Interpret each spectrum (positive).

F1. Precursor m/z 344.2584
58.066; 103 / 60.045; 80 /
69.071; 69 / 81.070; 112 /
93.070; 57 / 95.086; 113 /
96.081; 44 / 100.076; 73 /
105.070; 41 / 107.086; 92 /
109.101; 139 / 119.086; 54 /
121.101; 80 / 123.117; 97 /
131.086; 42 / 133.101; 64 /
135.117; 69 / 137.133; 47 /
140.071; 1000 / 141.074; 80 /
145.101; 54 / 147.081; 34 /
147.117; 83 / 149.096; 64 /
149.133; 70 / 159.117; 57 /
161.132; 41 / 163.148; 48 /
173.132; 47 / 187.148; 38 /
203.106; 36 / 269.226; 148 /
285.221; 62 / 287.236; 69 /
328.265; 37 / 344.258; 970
The ion is C22H34NO2+. RT = 6.8 min.
Fragment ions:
  m/z 58.066 C3H8N+
  m/z 60.045 C2H6NO+
  m/z 69.071 C5H9+
  m/z 81.070 C6H9+
  m/z 93.070 C7H9+
  m/z 95.086 C7H11+
  m/z 96.081 C6H10N+
  m/z 100.076 C5H10NO+
  m/z 105.070 C8H9+
  m/z 107.086 C8H11+
  m/z 109.101 C8H13+
  m/z 119.086 C9H11+
  m/z 137.133 C10H17+
  m/z 140.071 C7H10NO2+
  m/z 149.096 C10H13O+
  m/z 163.148 C12H19+
  m/z 269.226 C20H29+ (C2H5NO2 lost)
  m/z 285.221 C20H29O+ (C2H5NO lost)
  m/z 344.258 C22H34NO2+ (precursor)

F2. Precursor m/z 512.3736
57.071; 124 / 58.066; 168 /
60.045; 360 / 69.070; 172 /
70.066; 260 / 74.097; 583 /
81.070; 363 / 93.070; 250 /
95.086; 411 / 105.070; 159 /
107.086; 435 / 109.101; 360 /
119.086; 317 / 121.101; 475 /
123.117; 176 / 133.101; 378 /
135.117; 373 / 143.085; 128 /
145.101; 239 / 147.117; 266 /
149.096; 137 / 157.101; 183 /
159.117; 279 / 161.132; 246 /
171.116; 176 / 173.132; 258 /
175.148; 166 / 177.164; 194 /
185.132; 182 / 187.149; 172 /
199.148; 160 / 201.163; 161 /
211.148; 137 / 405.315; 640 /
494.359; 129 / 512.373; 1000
The ion is C32H50NO4+. RT = 6.8 min.
Fragment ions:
  m/z 57.071 C4H9+
  m/z 58.066 C3H8N+
  m/z 60.045 C2H6NO+
  m/z 69.070 C5H9+
  m/z 70.066 C4H8N+
  m/z 74.097 C4H12N+
  m/z 81.070 C6H9+
  m/z 93.070 C7H9+
  m/z 95.086 C7H11+
  m/z 105.070 C8H9+
  m/z 107.086 C8H11+
  m/z 109.101 C8H13+
  m/z 119.086 C9H11+
  m/z 143.085 C11H11+
  m/z 149.096 C10H13O+
  m/z 175.148 C13H19+
  m/z 177.164 C13H21+
  m/z 187.149 C14H19+
  m/z 199.148 C15H19+
  m/z 201.163 C15H21+
  m/z 211.148 C16H19+
  m/z 405.315 C29H41O+
  m/z 512.373 C32H50NO4+ (precursor)

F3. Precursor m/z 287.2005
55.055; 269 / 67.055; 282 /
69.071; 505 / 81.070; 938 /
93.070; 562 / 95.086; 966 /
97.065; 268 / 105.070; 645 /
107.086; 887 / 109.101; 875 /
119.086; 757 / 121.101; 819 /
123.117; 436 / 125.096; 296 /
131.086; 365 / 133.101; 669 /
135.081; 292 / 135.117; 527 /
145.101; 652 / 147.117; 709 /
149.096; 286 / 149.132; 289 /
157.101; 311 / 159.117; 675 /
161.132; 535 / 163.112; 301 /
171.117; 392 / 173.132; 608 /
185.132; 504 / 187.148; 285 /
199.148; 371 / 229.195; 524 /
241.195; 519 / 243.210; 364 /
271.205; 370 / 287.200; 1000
The ion is C19H27O2+. RT = 6.8 min.
Fragment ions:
  m/z 55.055 C4H7+
  m/z 67.055 C5H7+
  m/z 69.071 C5H9+
  m/z 81.070 C6H9+
  m/z 93.070 C7H9+
  m/z 95.086 C7H11+
  m/z 97.065 C6H9O+
  m/z 105.070 C8H9+
  m/z 107.086 C8H11+
  m/z 109.101 C8H13+
  m/z 119.086 C9H11+
  m/z 125.096 C8H13O+
  m/z 135.081 C9H11O+
  m/z 149.096 C10H13O+
  m/z 163.112 C11H15O+
  m/z 187.148 C14H19+
  m/z 199.148 C15H19+ (C4H8O2 lost)
  m/z 229.195 C17H25+ (C2H2O2 lost)
  m/z 241.195 C18H25+ (CH2O2 lost)
  m/z 243.210 C18H27+ (CO2 lost)
  m/z 287.200 C19H27O2+ (precursor)

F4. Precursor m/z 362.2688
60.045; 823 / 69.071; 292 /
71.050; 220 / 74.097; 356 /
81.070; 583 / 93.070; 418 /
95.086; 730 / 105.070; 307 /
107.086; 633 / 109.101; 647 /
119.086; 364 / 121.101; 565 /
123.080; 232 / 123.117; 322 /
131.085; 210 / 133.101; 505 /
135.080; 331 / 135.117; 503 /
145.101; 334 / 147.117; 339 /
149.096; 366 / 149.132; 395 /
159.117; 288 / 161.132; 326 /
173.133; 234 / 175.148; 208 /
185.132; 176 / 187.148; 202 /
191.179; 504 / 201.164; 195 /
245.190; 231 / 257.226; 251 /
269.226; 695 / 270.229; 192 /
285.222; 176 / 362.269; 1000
The ion is C22H36NO3+. RT = 6.8 min.
Fragment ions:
  m/z 60.045 C2H6NO+
  m/z 69.071 C5H9+
  m/z 71.050 C4H7O+
  m/z 74.097 C4H12N+
  m/z 81.070 C6H9+
  m/z 93.070 C7H9+
  m/z 95.086 C7H11+
  m/z 105.070 C8H9+
  m/z 107.086 C8H11+
  m/z 109.101 C8H13+
  m/z 119.086 C9H11+
  m/z 123.080 C8H11O+
  m/z 135.080 C9H11O+
  m/z 149.096 C10H13O+
  m/z 175.148 C13H19+
  m/z 187.148 C14H19+
  m/z 191.179 C14H23+
  m/z 201.164 C15H21+
  m/z 245.190 C17H25O+
  m/z 257.226 C19H29+
  m/z 269.226 C20H29+ (C2H7NO3 lost)
  m/z 285.222 C20H29O+ (C2H7NO2 lost)
  m/z 362.269 C22H36NO3+ (precursor)

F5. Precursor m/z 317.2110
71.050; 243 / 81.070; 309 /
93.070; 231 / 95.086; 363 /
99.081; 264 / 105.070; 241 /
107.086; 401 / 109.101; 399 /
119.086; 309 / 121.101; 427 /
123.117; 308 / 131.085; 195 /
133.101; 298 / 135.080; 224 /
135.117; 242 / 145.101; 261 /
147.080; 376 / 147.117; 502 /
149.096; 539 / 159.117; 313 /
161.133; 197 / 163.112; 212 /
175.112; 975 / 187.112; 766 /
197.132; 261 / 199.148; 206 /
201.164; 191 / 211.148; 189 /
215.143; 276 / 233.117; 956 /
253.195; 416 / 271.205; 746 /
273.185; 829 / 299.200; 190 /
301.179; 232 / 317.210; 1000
The ion is C20H29O3+. RT = 6.9 min.
Fragment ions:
  m/z 71.050 C4H7O+
  m/z 81.070 C6H9+
  m/z 93.070 C7H9+
  m/z 95.086 C7H11+
  m/z 99.081 C6H11O+
  m/z 105.070 C8H9+
  m/z 107.086 C8H11+
  m/z 109.101 C8H13+
  m/z 119.086 C9H11+
  m/z 135.080 C9H11O+
  m/z 147.080 C10H11O+
  m/z 149.096 C10H13O+
  m/z 163.112 C11H15O+
  m/z 175.112 C12H15O+
  m/z 187.112 C13H15O+
  m/z 197.132 C15H17+
  m/z 199.148 C15H19+
  m/z 201.164 C15H21+
  m/z 211.148 C16H19+
  m/z 215.143 C15H19O+
  m/z 233.117 C14H17O3+ (C6H12 lost)
  m/z 253.195 C19H25+ (CH2O2 + H2O lost)
  m/z 273.185 C18H25O2+ (C2H4O lost)
  m/z 317.210 C20H29O3+ (precursor)

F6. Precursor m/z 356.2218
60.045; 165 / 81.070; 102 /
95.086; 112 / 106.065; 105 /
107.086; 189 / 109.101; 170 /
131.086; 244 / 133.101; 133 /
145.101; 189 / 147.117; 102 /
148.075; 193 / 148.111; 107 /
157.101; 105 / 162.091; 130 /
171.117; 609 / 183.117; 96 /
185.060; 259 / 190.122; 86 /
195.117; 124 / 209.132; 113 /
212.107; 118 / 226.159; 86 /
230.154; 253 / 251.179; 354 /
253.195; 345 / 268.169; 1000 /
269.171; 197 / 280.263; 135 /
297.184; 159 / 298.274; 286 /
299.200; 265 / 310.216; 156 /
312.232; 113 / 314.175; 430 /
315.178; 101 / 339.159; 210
The ion is C22H30NO3+. RT = 6.9 min.
Fragment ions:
  m/z 60.045 C2H6NO+
  m/z 81.070 C6H9+
  m/z 95.086 C7H11+
  m/z 106.065 C7H8N+
  m/z 107.086 C8H11+
  m/z 109.101 C8H13+
  m/z 148.075 C9H10NO+
  m/z 148.111 C10H14N+
  m/z 162.091 C10H12NO+
  m/z 183.117 C14H15+
  m/z 185.060 C12H9O2+
  m/z 190.122 C12H16NO+
  m/z 195.117 C15H15+
  m/z 209.132 C16H17+
  m/z 212.107 C14H14NO+
  m/z 226.159 C16H20N+
  m/z 230.154 C15H20NO+
  m/z 251.179 C19H23+
  m/z 253.195 C19H25+
  m/z 268.169 C18H22NO+ (C4H8O2 lost)
  m/z 299.200 C20H27O2+ (C2H3NO lost)
  m/z 310.216 C21H28NO+ (CH2O2 lost)
  m/z 312.232 C21H30NO+ (CO2 lost)
  m/z 314.175 C19H24NO3+ (C3H6 lost)

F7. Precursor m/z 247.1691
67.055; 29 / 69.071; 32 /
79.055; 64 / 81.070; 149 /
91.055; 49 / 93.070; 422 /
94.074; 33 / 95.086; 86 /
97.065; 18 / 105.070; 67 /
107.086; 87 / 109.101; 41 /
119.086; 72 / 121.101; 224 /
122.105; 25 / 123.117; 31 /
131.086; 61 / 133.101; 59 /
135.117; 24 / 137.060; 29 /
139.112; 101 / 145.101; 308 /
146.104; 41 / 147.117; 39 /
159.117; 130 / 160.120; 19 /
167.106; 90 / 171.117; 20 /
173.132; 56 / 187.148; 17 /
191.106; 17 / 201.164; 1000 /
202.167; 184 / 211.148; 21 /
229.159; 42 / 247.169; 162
The ion is C16H23O2+. RT = 6.9 min.
Fragment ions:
  m/z 79.055 C6H7+
  m/z 81.070 C6H9+
  m/z 91.055 C7H7+
  m/z 93.070 C7H9+
  m/z 95.086 C7H11+
  m/z 105.070 C8H9+
  m/z 107.086 C8H11+
  m/z 109.101 C8H13+
  m/z 119.086 C9H11+
  m/z 139.112 C9H15O+
  m/z 167.106 C10H15O2+ (C6H8 lost)
  m/z 201.164 C15H21+ (CH2O2 lost)
  m/z 229.159 C16H21O+ (H2O lost)
  m/z 247.169 C16H23O2+ (precursor)

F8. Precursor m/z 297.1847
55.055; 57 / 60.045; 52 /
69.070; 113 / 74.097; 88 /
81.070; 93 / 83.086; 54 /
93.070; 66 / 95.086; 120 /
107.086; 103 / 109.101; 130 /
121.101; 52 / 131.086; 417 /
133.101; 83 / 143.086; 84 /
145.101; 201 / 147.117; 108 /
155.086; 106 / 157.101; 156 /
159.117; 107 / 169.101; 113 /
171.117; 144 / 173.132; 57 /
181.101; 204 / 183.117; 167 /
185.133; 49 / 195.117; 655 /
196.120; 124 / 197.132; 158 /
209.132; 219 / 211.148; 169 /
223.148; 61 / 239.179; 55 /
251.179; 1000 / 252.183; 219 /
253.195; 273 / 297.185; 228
The ion is C20H25O2+. RT = 6.9 min.
Fragment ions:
  m/z 55.055 C4H7+
  m/z 69.070 C5H9+
  m/z 81.070 C6H9+
  m/z 83.086 C6H11+
  m/z 93.070 C7H9+
  m/z 95.086 C7H11+
  m/z 107.086 C8H11+
  m/z 109.101 C8H13+
  m/z 143.086 C11H11+
  m/z 155.086 C12H11+
  m/z 169.101 C13H13+
  m/z 181.101 C14H13+
  m/z 183.117 C14H15+
  m/z 195.117 C15H15+
  m/z 197.132 C15H17+
  m/z 209.132 C16H17+ (C4H8O2 lost)
  m/z 211.148 C16H19+ (C4H6O2 lost)
  m/z 223.148 C17H19+ (C3H6O2 lost)
  m/z 239.179 C18H23+ (C2H2O2 lost)
  m/z 251.179 C19H23+ (CH2O2 lost)
  m/z 253.195 C19H25+ (CO2 lost)
  m/z 297.185 C20H25O2+ (precursor)

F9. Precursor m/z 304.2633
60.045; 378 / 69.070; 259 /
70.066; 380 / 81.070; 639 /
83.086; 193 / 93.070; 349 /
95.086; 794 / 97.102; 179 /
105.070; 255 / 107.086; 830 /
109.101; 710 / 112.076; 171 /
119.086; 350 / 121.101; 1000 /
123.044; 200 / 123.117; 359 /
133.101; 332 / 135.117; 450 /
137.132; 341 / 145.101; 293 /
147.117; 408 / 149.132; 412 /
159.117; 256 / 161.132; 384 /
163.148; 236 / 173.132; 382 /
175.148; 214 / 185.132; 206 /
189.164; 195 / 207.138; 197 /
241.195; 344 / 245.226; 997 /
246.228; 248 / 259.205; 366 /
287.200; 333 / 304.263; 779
The ion is C20H34NO+. RT = 6.9 min.
Fragment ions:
  m/z 60.045 C2H6NO+
  m/z 69.070 C5H9+
  m/z 70.066 C4H8N+
  m/z 81.070 C6H9+
  m/z 83.086 C6H11+
  m/z 93.070 C7H9+
  m/z 95.086 C7H11+
  m/z 97.102 C7H13+
  m/z 105.070 C8H9+
  m/z 107.086 C8H11+
  m/z 109.101 C8H13+
  m/z 112.076 C6H10NO+
  m/z 119.086 C9H11+
  m/z 137.132 C10H17+
  m/z 163.148 C12H19+
  m/z 175.148 C13H19+
  m/z 189.164 C14H21+
  m/z 241.195 C18H25+ (C2H9NO lost)
  m/z 245.226 C18H29+ (C2H5NO lost)
  m/z 259.205 C18H27O+ (C2H7N lost)
  m/z 304.263 C20H34NO+ (precursor)

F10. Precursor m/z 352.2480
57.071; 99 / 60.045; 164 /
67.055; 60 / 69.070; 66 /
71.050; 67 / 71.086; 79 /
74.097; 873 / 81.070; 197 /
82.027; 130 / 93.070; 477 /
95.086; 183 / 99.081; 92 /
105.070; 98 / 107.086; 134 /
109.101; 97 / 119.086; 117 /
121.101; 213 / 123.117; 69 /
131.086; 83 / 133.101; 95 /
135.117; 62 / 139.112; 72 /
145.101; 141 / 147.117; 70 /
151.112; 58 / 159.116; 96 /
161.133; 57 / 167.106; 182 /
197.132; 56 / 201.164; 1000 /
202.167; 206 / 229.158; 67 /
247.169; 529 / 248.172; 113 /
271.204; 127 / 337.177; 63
The ion is C20H34NO4+. RT = 6.9 min.
Fragment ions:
  m/z 57.071 C4H9+
  m/z 67.055 C5H7+
  m/z 69.070 C5H9+
  m/z 71.050 C4H7O+
  m/z 71.086 C5H11+
  m/z 81.070 C6H9+
  m/z 93.070 C7H9+
  m/z 95.086 C7H11+
  m/z 99.081 C6H11O+
  m/z 105.070 C8H9+
  m/z 107.086 C8H11+
  m/z 109.101 C8H13+
  m/z 119.086 C9H11+
  m/z 139.112 C9H15O+
  m/z 151.112 C10H15O+
  m/z 167.106 C10H15O2+
  m/z 201.164 C15H21+
  m/z 247.169 C16H23O2+

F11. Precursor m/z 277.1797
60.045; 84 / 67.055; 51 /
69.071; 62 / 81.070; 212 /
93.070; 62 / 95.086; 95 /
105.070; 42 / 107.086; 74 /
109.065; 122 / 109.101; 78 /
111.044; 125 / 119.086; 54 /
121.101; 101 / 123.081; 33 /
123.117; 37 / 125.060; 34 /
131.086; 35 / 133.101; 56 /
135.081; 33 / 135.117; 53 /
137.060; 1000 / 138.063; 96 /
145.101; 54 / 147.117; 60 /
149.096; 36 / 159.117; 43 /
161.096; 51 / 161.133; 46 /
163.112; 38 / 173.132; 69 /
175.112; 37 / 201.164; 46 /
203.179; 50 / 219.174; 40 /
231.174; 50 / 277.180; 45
The ion is C17H25O3+. RT = 6.9 min.
Fragment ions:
  m/z 67.055 C5H7+
  m/z 69.071 C5H9+
  m/z 81.070 C6H9+
  m/z 93.070 C7H9+
  m/z 95.086 C7H11+
  m/z 105.070 C8H9+
  m/z 107.086 C8H11+
  m/z 109.065 C7H9O+
  m/z 109.101 C8H13+
  m/z 111.044 C6H7O2+
  m/z 119.086 C9H11+
  m/z 137.060 C8H9O2+
  m/z 161.096 C11H13O+
  m/z 201.164 C15H21+ (C2H4O3 lost)
  m/z 203.179 C15H23+ (C2H2O3 lost)
  m/z 231.174 C16H23O+ (CH2O2 lost)
  m/z 277.180 C17H25O3+ (precursor)

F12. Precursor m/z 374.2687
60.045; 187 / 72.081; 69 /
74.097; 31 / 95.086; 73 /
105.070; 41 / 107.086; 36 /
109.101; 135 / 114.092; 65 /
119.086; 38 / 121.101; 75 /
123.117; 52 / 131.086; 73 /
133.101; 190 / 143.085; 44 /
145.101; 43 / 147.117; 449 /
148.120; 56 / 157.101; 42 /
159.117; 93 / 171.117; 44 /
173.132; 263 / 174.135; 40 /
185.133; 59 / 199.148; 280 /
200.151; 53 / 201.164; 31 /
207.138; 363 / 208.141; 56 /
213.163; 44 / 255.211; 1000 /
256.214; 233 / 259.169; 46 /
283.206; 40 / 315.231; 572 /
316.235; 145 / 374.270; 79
Level 3: related to the [M+CH3CN+H]+ ion of a known compound, C=CC1(C)C=C2C(O)CC3C(C)(C(=O)O)CCCC3(C)C2CC1, with +CH2 (+14.0157 Da). That gives C21H32O3 ([M+CH3CN+H]+). Likely change: one more CH2 (methylated form or homolog). The link is tentative. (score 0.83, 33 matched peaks). RT = 6.9 min.
Fragment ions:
  m/z 95.086 C7H11+
  m/z 105.070 C8H9+
  m/z 107.086 C8H11+
  m/z 109.101 C8H13+
  m/z 119.086 C9H11+
  m/z 143.085 C11H11+
  m/z 199.148 C15H19+
  m/z 201.164 C15H21+
  m/z 207.138 C13H19O2+
  m/z 213.163 C16H21+
  m/z 255.211 C19H27+
  m/z 259.169 C17H23O2+
  m/z 283.206 C20H27O+ (C3H9NO2 lost)
  m/z 315.231 C21H31O2+ (C2H5NO lost)
  m/z 374.270 C23H36NO3+ (precursor)

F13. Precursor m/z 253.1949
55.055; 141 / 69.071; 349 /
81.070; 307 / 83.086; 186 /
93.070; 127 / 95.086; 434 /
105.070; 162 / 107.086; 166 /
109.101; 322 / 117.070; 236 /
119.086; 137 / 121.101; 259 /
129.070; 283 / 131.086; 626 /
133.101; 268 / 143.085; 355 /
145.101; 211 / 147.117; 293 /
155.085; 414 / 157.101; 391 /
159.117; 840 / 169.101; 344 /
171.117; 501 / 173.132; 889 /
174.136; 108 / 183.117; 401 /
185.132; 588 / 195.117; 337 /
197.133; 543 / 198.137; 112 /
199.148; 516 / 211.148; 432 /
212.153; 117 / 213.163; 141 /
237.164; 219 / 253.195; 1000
The ion is C19H25+. Co-elutes with F8, which gives this ion as a fragment: possibly formed in the source. RT = 6.9 min.
Fragment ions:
  m/z 55.055 C4H7+
  m/z 69.071 C5H9+
  m/z 81.070 C6H9+
  m/z 83.086 C6H11+
  m/z 93.070 C7H9+
  m/z 95.086 C7H11+
  m/z 105.070 C8H9+
  m/z 107.086 C8H11+
  m/z 109.101 C8H13+
  m/z 117.070 C9H9+
  m/z 119.086 C9H11+
  m/z 129.070 C10H9+
  m/z 143.085 C11H11+
  m/z 155.085 C12H11+ (C7H14 lost)
  m/z 169.101 C13H13+ (C6H12 lost)
  m/z 183.117 C14H15+ (C5H10 lost)
  m/z 195.117 C15H15+ (C4H10 lost)
  m/z 197.133 C15H17+ (C4H8 lost)
  m/z 199.148 C15H19+ (C4H6 lost)
  m/z 211.148 C16H19+ (C3H6 lost)
  m/z 213.163 C16H21+ (C3H4 lost)
  m/z 237.164 C18H21+ (CH4 lost)
  m/z 253.195 C19H25+ (precursor)

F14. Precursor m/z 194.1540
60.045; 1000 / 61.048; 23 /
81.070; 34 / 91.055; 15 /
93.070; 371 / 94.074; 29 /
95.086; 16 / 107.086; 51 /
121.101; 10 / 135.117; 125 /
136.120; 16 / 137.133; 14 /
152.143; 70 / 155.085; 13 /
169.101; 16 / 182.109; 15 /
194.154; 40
The ion is C12H20NO+. RT = 6.9 min.
Fragment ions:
  m/z 60.045 C2H6NO+
  m/z 93.070 C7H9+
  m/z 107.086 C8H11+ (C4H9NO lost)
  m/z 152.143 C10H18N+ (C2H2O lost)
  m/z 194.154 C12H20NO+ (precursor)

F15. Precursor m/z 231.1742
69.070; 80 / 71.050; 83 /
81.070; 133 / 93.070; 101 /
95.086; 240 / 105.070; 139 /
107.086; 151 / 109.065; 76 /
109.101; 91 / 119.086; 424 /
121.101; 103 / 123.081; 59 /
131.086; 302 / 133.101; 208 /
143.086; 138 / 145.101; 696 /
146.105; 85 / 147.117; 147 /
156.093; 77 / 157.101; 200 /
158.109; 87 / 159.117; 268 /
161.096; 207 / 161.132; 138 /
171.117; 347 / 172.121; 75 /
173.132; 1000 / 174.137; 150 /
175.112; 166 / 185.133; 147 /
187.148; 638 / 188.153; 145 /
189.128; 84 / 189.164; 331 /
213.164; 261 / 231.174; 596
The ion is C16H23O+. RT = 6.9 min.
Fragment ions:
  m/z 69.070 C5H9+
  m/z 71.050 C4H7O+
  m/z 81.070 C6H9+
  m/z 93.070 C7H9+
  m/z 95.086 C7H11+
  m/z 105.070 C8H9+
  m/z 107.086 C8H11+
  m/z 109.065 C7H9O+
  m/z 109.101 C8H13+
  m/z 119.086 C9H11+
  m/z 123.081 C8H11O+
  m/z 143.086 C11H11+ (C5H12O lost)
  m/z 161.096 C11H13O+ (C5H10 lost)
  m/z 175.112 C12H15O+ (C4H8 lost)
  m/z 187.148 C14H19+ (C2H4O lost)
  m/z 189.128 C13H17O+ (C3H6 lost)
  m/z 189.164 C14H21+ (C2H2O lost)
  m/z 213.164 C16H21+ (H2O lost)
  m/z 231.174 C16H23O+ (precursor)

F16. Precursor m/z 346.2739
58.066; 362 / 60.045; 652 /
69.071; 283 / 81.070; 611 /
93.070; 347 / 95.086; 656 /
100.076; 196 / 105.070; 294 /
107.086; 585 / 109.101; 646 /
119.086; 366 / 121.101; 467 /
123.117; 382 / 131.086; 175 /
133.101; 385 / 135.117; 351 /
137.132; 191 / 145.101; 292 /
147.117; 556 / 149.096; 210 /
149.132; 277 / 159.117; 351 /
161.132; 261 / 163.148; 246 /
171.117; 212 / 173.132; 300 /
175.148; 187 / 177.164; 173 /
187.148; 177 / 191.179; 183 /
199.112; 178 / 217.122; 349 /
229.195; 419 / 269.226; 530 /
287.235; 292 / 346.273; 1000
The ion is C22H36NO2+. RT = 6.9 min.
Fragment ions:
  m/z 58.066 C3H8N+
  m/z 60.045 C2H6NO+
  m/z 69.071 C5H9+
  m/z 81.070 C6H9+
  m/z 93.070 C7H9+
  m/z 95.086 C7H11+
  m/z 100.076 C5H10NO+
  m/z 105.070 C8H9+
  m/z 107.086 C8H11+
  m/z 109.101 C8H13+
  m/z 119.086 C9H11+
  m/z 137.132 C10H17+
  m/z 149.096 C10H13O+
  m/z 163.148 C12H19+
  m/z 175.148 C13H19+
  m/z 177.164 C13H21+
  m/z 187.148 C14H19+
  m/z 191.179 C14H23+
  m/z 217.122 C14H17O2+
  m/z 229.195 C17H25+
  m/z 269.226 C20H29+ (C2H7NO2 lost)
  m/z 346.273 C22H36NO2+ (precursor)

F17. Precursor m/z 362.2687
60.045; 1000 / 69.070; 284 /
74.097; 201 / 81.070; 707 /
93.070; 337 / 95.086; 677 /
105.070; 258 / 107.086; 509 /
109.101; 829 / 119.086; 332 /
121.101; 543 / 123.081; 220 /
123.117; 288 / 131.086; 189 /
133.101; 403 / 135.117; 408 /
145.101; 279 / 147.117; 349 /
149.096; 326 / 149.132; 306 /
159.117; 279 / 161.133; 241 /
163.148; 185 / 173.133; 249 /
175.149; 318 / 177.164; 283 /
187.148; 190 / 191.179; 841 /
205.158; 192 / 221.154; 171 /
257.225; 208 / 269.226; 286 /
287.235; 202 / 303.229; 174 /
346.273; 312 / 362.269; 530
The ion is C22H36NO3+. RT = 6.9 min.
Fragment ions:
  m/z 60.045 C2H6NO+
  m/z 69.070 C5H9+
  m/z 74.097 C4H12N+
  m/z 81.070 C6H9+
  m/z 93.070 C7H9+
  m/z 95.086 C7H11+
  m/z 105.070 C8H9+
  m/z 107.086 C8H11+
  m/z 109.101 C8H13+
  m/z 119.086 C9H11+
  m/z 123.081 C8H11O+
  m/z 149.096 C10H13O+
  m/z 163.148 C12H19+
  m/z 175.149 C13H19+
  m/z 177.164 C13H21+
  m/z 187.148 C14H19+
  m/z 191.179 C14H23+
  m/z 205.158 C14H21O+
  m/z 221.154 C14H21O2+
  m/z 362.269 C22H36NO3+ (precursor)

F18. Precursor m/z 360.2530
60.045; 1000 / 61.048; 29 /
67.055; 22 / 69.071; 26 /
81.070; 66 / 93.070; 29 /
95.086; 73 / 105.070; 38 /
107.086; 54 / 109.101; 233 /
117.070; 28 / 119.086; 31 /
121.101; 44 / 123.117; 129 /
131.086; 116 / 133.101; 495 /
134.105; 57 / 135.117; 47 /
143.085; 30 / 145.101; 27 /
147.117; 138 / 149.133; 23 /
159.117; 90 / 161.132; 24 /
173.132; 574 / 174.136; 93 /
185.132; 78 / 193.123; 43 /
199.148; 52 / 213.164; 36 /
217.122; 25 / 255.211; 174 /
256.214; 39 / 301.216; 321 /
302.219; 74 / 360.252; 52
Ion C22H34NO3+, likely [M+H]+ of C22H33NO3; structure open. RT = 6.9 min.
Fragment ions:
  m/z 60.045 C2H6NO+
  m/z 81.070 C6H9+
  m/z 95.086 C7H11+
  m/z 107.086 C8H11+
  m/z 109.101 C8H13+
  m/z 193.123 C12H17O2+
  m/z 199.148 C15H19+
  m/z 255.211 C19H27+
  m/z 301.216 C20H29O2+ (C2H5NO lost)
  m/z 360.252 C22H34NO3+ (precursor)

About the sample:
Source given for the study: environmental samples
Acquired on: Q Exactive HF
Preparation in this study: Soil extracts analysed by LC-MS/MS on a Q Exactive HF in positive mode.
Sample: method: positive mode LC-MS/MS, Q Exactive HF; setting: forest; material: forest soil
Project: Tuebingen Forest Soil Meta-Metabolome
MassIVE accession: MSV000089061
